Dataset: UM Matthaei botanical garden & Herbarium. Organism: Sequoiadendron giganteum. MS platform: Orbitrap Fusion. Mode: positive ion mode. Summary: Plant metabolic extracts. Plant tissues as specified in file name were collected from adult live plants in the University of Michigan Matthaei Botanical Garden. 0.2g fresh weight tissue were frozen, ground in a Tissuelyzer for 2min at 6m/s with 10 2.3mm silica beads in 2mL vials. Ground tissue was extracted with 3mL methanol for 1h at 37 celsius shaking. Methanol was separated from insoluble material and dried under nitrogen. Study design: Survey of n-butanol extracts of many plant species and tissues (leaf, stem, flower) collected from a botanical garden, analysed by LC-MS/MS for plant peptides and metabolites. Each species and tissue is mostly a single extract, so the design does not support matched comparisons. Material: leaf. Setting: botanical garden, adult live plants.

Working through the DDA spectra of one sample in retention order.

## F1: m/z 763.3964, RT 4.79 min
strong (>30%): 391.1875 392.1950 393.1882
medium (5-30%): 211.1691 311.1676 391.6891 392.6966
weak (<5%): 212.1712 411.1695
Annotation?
Unassigned.

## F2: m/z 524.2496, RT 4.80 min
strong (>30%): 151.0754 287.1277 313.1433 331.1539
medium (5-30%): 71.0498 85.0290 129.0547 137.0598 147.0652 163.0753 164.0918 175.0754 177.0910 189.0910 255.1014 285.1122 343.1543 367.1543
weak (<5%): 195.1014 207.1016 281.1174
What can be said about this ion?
Formula C26H34O10, ion [M+NH4]+. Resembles Icariside E4 (COc1cc(C2Oc3c(OC)cc(CCCO)cc3C2CO)ccc1OC1OC(C)C(O)C(O)C1O) but not peak for peak; possibly an isomer. (Phenylpropanoids and polyketides / 2-arylbenzofuran flavonoids).
Peak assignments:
- 71.0498 C4H7O+
- 85.0290 C4H5O2+
- 129.0547 C6H9O3+
- 137.0598 C8H9O2+
- 147.0652 C6H11O4+
- 151.0754 C9H11O2+
- 163.0753 C10H11O2+
- 164.0918 C6H14NO4+
- 175.0754 C11H11O2+
- 177.0910 C11H13O2+
- 195.1014 C11H15O3+
- 207.1016 C12H15O3+
- 287.1277 C17H19O4+
- 313.1433 C19H21O4+
- 331.1539 C19H23O5+ (C7H15NO5 lost)
- 343.1543 C20H23O5+ (C6H15NO5 lost)

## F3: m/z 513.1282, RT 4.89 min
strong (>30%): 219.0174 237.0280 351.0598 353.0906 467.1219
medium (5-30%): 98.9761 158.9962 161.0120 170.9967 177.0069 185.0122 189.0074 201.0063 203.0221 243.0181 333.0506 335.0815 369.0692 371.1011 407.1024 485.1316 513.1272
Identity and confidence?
No confident match or formula.

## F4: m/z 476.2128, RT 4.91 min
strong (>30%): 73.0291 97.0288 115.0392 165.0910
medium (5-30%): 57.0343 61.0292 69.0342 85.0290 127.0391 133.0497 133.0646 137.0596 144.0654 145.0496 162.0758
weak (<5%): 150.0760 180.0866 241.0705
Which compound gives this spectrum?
Ion C21H34NO11+, likely [M+NH4]+ of C21H30O11; structure open. Likely class: Organooxygen compounds.
Peak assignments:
- 57.0343 C3H5O+
- 61.0292 C2H5O2+
- 69.0342 C4H5O+
- 73.0291 C3H5O2+
- 85.0290 C4H5O2+
- 97.0288 C5H5O2+
- 115.0392 C5H7O3+
- 127.0391 C6H7O3+
- 133.0497 C5H9O4+
- 133.0646 C9H9O+
- 137.0596 C8H9O2+
- 145.0496 C6H9O4+
- 150.0760 C5H12NO4+
- 162.0758 C6H12NO4+
- 165.0910 C10H13O2+
- 180.0866 C6H14NO5+
- 241.0705 C11H13O6+
Ranked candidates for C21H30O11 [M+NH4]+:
- Gein, C=CCc1ccc(OC2OC(COC3OCC(O)C(O)C3O)C(O)C(O)C2O)c(OC)c1: 44%
- other: 56%

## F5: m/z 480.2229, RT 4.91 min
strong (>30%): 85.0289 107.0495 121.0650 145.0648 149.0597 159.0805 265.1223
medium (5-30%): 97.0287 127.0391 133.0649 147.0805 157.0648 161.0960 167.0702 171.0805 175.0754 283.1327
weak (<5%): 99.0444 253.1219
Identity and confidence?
Ion C24H34NO9+, likely [M+NH4]+ of C24H30O9; structure open.
Peak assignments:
- 85.0289 C4H5O2+
- 97.0287 C5H5O2+
- 99.0444 C5H7O2+
- 107.0495 C7H7O+
- 121.0650 C8H9O+
- 127.0391 C6H7O3+
- 133.0649 C9H9O+
- 145.0648 C10H9O+
- 147.0805 C10H11O+
- 149.0597 C9H9O2+
- 157.0648 C11H9O+
- 159.0805 C11H11O+
- 161.0960 C11H13O+
- 167.0702 C9H11O3+
- 171.0805 C12H11O+
- 175.0754 C11H11O2+
- 253.1219 C17H17O2+
- 283.1327 C18H19O3+ (C6H15NO6 lost)

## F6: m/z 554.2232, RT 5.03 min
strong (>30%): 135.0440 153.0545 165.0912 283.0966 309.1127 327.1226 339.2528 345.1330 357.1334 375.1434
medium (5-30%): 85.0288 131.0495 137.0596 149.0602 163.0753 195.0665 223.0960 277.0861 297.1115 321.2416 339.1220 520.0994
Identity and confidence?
Ion C26H36NO12+, likely [M+NH4]+ of C26H32O12; structure open.
Peak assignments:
- 85.0288 C4H5O2+
- 131.0495 C9H7O+
- 135.0440 C8H7O2+
- 137.0596 C8H9O2+
- 149.0602 C9H9O2+
- 153.0545 C8H9O3+
- 163.0753 C10H11O2+
- 165.0912 C10H13O2+
- 223.0960 C12H15O4+
- 277.0861 C18H13O3+
- 283.0966 C17H15O4+
- 297.1115 C18H17O4+
- 321.2416 C20H33O3+
- 327.1226 C19H19O5+
- 345.1330 C19H21O6+
- 357.1334 C20H21O6+ (C6H15NO6 lost)
- 375.1434 C20H23O7+ (C6H13NO5 lost)

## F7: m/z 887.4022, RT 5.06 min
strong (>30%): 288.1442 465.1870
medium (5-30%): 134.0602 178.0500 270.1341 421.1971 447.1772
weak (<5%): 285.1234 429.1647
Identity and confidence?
Unknown.

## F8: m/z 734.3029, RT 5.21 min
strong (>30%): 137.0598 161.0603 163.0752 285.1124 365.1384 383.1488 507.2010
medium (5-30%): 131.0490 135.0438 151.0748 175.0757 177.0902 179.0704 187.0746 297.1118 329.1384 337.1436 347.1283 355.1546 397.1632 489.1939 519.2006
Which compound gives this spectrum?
Ion C36H48NO15+, likely [M+NH4]+ of C36H44O15; structure open. Likely class: Lignan glycosides.
Peak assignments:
- 131.0490 C9H7O+
- 135.0438 C8H7O2+
- 137.0598 C8H9O2+
- 151.0748 C9H11O2+
- 161.0603 C10H9O2+
- 163.0752 C10H11O2+
- 175.0757 C11H11O2+
- 177.0902 C11H13O2+
- 179.0704 C10H11O3+
- 187.0746 C12H11O2+
- 285.1124 C17H17O4+
- 297.1118 C18H17O4+
- 329.1384 C19H21O5+
- 337.1436 C21H21O4+
- 347.1283 C22H19O4+
- 355.1546 C21H23O5+
- 365.1384 C22H21O5+
- 383.1488 C22H23O6+
- 507.2010 C29H31O8+

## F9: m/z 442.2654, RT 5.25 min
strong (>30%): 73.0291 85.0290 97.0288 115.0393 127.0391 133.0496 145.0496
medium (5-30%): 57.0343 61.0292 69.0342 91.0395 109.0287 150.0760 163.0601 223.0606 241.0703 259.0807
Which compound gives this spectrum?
2-octoxy-6-[[(2S,3R,4S,5R)-3,4,5-trihydroxyoxan-2-yl]oxymethyl]oxane-3,4,5-triol, C19H36O10, [M+NH4]+, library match (level 2). SMILES CCCCCCCCOC1OC(COC2OCC(O)C(O)C2O)C(O)C(O)C1O A positional isomer or stereoisomer could give the same spectrum. Compound class: Fatty Acyls.
Peak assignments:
- 57.0343 C3H5O+
- 61.0292 C2H5O2+
- 69.0342 C4H5O+
- 73.0291 C3H5O2+
- 85.0290 C4H5O2+
- 91.0395 C3H7O3+
- 97.0288 C5H5O2+
- 109.0287 C6H5O2+
- 115.0393 C5H7O3+
- 127.0391 C6H7O3+
- 133.0496 C5H9O4+
- 145.0496 C6H9O4+
- 150.0760 C5H12NO4+
- 163.0601 C6H11O5+
- 223.0606 C11H11O5+
- 241.0703 C11H13O6+

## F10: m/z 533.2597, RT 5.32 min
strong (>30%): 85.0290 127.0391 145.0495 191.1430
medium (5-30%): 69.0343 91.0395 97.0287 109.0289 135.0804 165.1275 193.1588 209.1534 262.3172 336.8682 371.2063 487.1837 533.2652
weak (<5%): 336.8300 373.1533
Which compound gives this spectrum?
Composition C25H41O12+; not identified further.
Peak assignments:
- 69.0343 C4H5O+
- 85.0290 C4H5O2+
- 91.0395 C3H7O3+
- 97.0287 C5H5O2+
- 109.0289 C6H5O2+
- 127.0391 C6H7O3+
- 135.0804 C9H11O+
- 145.0495 C6H9O4+
- 165.1275 C11H17O+
- 191.1430 C13H19O+
- 193.1588 C13H21O+
- 209.1534 C13H21O2+
- 371.2063 C19H31O7+ (C6H10O5 lost)
- 533.2652 C25H41O12+ (precursor)

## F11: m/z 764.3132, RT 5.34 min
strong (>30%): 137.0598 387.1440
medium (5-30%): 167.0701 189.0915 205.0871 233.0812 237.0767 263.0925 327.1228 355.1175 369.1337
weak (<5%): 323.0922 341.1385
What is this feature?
Ion C37H50NO16+, likely [M+NH4]+ of C37H46O16; structure open. Likely class: Lignan glycosides.
Peak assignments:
- 137.0598 C8H9O2+
- 167.0701 C9H11O3+
- 189.0915 C12H13O2+
- 205.0871 C12H13O3+
- 233.0812 C13H13O4+
- 237.0767 C12H13O5+
- 263.0925 C14H15O5+
- 323.0922 C19H15O5+
- 327.1228 C19H19O5+
- 341.1385 C20H21O5+
- 355.1175 C20H19O6+
- 369.1337 C21H21O6+
- 387.1440 C21H23O7+

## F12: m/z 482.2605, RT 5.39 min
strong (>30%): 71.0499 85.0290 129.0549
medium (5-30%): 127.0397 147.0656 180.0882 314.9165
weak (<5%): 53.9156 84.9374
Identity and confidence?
Ion C21H40NO11+, likely [M+NH4]+ of C21H36O11; structure open.
Peak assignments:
- 71.0499 C4H7O+
- 85.0290 C4H5O2+
- 127.0397 C6H7O3+
- 129.0549 C6H9O3+
- 147.0656 C6H11O4+

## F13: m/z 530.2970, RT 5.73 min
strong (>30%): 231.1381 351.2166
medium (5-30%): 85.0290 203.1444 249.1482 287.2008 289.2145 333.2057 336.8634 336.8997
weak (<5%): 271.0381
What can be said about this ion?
Ion C26H44NO10+, likely [M+NH4]+ of C26H40O10; structure open.
Peak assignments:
- 85.0290 C4H5O2+
- 231.1381 C15H19O2+
- 249.1482 C15H21O3+
- 287.2008 C19H27O2+
- 333.2057 C20H29O4+ (C6H15NO6 lost)
- 351.2166 C20H31O5+ (C6H13NO5 lost)

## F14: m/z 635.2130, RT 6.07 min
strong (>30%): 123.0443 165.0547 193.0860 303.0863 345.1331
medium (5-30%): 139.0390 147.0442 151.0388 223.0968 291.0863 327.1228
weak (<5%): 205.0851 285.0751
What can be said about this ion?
Ion C34H35O12+, likely [M+H]+ of C34H34O12; structure open. Likely class: Flavonoids.
Peak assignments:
- 123.0443 C7H7O2+
- 139.0390 C7H7O3+
- 147.0442 C9H7O2+
- 151.0388 C8H7O3+
- 165.0547 C9H9O3+
- 193.0860 C11H13O3+
- 223.0968 C12H15O4+
- 285.0751 C16H13O5+
- 291.0863 C15H15O6+
- 303.0863 C16H15O6+
- 327.1228 C19H19O5+
- 345.1331 C19H21O6+

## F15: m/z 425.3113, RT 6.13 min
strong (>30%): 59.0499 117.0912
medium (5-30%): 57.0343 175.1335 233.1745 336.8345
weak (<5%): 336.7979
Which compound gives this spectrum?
[M+H]+ of PPG (7) (C21H44O8); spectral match. CC(O)COC(C)COC(C)COC(C)COC(C)COC(C)COC(C)CO. Belongs to Organic oxygen compounds > Organooxygen compounds.
Peak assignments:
- 57.0343 C3H5O+
- 59.0499 C3H7O+
- 117.0912 C6H13O2+
- 175.1335 C9H19O3+
- 233.1745 C12H25O4+ (C9H20O4 lost)

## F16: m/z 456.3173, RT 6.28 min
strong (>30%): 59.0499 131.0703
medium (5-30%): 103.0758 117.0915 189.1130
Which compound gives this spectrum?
Ion C21H46NO9+, likely [M+NH4]+ of C21H42O9; structure open. Likely class: Organooxygen compounds.
Peak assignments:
- 59.0499 C3H7O+
- 103.0758 C5H11O2+
- 117.0915 C6H13O2+
- 131.0703 C6H11O3+
- 189.1130 C9H17O4+
Ranked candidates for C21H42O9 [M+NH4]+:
- CC(O)COC(C)COC(C)COC(C)COC(C)COC(C)COC(C)C(=O)O (in silico): 15%
- CC(O)COC(C)COC(C)COC(C)COC(C)COC(C)COCCC(=O)O: 5%
- other: 80%

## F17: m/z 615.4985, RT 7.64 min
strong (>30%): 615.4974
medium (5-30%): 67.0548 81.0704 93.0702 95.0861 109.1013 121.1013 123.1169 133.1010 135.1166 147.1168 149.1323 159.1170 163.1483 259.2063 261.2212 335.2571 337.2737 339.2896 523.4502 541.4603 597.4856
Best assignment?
Ion C39H67O5+, likely [M+H]+ of C39H66O5; structure open. Likely class: Glycerolipids.
Peak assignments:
- 67.0548 C5H7+
- 81.0704 C6H9+
- 93.0702 C7H9+
- 95.0861 C7H11+
- 109.1013 C8H13+
- 121.1013 C9H13+
- 123.1169 C9H15+
- 133.1010 C10H13+
- 135.1166 C10H15+
- 147.1168 C11H15+
- 149.1323 C11H17+
- 159.1170 C12H15+
- 163.1483 C12H19+
- 259.2063 C18H27O+
- 261.2212 C18H29O+
- 337.2737 C21H37O3+
- 339.2896 C21H39O3+
- 523.4502 C36H59O2+ (C3H8O3 lost)
- 541.4603 C36H61O3+ (C3H6O2 lost)
- 615.4974 C39H67O5+ (precursor)

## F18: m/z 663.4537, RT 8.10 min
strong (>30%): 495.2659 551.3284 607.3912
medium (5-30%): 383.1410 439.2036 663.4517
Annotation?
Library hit: Tris(2,4-di-tert-butylphenyl)phosphate; C42H63O4P; [M+H]+; CC(C)(C)c1ccc(OP(=O)(Oc2ccc(C(C)(C)C)cc2C(C)(C)C)Oc2ccc(C(C)(C)C)cc2C(C)(C)C)c(C(C)(C)C)c1. (Organic acids and derivatives > Organic phosphoric acids and derivatives).
Peak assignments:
- 383.1410 C22H24O4P+
- 439.2036 C26H32O4P+
- 495.2659 C30H40O4P+ (C12H24 lost)
- 551.3284 C34H48O4P+ (C8H16 lost)
- 607.3912 C38H56O4P+ (C4H8 lost)
- 663.4517 C42H64O4P+ (precursor)

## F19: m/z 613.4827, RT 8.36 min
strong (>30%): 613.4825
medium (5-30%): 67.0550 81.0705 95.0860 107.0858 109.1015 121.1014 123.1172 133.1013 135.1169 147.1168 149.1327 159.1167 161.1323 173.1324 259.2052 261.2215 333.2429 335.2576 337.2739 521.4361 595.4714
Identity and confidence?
Composition C39H65O5+; not identified further. Likely class: Glycerolipids.
Peak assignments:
- 67.0550 C5H7+
- 81.0705 C6H9+
- 95.0860 C7H11+
- 107.0858 C8H11+
- 109.1015 C8H13+
- 121.1014 C9H13+
- 123.1172 C9H15+
- 133.1013 C10H13+
- 135.1169 C10H15+
- 147.1168 C11H15+
- 149.1327 C11H17+
- 159.1167 C12H15+
- 161.1323 C12H17+
- 173.1324 C13H17+
- 259.2052 C18H27O+
- 261.2215 C18H29O+
- 333.2429 C21H33O3+
- 335.2576 C21H35O3+
- 337.2739 C21H37O3+
- 521.4361 C36H57O2+ (C3H8O3 lost)
- 595.4714 C39H63O4+ (H2O lost)
- 613.4825 C39H65O5+ (precursor)

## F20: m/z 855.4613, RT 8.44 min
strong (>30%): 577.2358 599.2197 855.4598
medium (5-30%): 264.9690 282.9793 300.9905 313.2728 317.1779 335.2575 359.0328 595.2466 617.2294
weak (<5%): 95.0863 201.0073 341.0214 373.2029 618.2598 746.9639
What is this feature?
No confident match or formula.

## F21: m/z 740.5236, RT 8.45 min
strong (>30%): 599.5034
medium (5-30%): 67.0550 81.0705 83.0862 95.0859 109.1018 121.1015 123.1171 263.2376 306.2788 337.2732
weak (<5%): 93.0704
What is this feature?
phosphatidylethanolamine; PE 36:4; C41H74NO8P; [M+H]+. Only the total of carbons and double bonds is known.
Peak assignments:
- 67.0550 C5H7+
- 81.0705 C6H9+
- 83.0862 C6H11+
- 93.0704 C7H9+
- 95.0859 C7H11+
- 109.1018 C8H13+
- 121.1015 C9H13+
- 123.1171 C9H15+
- 263.2376 C18H31O+
- 306.2788 C20H36NO+
- 337.2732 C21H37O3+
- 599.5034 C39H67O4+ (C2H8NO4P lost)
